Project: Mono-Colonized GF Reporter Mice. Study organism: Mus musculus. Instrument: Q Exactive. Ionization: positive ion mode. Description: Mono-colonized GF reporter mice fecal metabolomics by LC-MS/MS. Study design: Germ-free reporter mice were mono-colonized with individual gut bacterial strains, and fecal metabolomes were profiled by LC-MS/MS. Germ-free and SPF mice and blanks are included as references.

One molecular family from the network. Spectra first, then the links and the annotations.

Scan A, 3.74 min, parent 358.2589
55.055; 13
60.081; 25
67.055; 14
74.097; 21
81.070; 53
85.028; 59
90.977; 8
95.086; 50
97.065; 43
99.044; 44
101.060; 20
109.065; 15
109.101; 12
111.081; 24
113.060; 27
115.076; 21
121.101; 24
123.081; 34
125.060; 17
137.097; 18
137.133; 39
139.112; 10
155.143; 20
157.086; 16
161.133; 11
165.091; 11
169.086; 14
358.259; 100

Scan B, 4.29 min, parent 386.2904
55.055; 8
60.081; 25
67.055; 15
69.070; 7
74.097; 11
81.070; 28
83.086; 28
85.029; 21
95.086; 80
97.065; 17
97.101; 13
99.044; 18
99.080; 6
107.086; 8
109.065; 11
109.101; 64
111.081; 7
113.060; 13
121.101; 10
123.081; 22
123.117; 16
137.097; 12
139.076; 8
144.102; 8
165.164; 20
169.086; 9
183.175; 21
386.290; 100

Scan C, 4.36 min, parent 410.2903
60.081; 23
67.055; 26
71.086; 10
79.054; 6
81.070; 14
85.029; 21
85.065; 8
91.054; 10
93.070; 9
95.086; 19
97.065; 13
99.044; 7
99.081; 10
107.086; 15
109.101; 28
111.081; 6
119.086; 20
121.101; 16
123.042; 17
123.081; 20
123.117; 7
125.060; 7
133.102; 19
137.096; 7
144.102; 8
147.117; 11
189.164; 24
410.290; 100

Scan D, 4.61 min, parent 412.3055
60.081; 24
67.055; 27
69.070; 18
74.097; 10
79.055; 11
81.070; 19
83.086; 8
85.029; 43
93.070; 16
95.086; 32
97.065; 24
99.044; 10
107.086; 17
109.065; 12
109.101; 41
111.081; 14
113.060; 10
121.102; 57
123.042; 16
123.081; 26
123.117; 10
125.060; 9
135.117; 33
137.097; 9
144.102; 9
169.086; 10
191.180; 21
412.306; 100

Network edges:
D - B: 26.015 (+C2H2)
D - C: 2.015 (+H2)
B - A: 28.032 (+C2H4)

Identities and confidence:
D: acylcarnitine; CAR 16:2;O; C23H41NO5; [M+H]+. The places of the oxygens and of any double bond are not determined.
B: The ion is C21H40NO5+.
C: Lipid: CAR 16:3;O (C23H39NO5, [M+H]+).
A: acylcarnitine; CAR 12:1;O; C19H35NO5; [M+H]+. Only the carbons, unsaturation and extra oxygens of the chain are known.
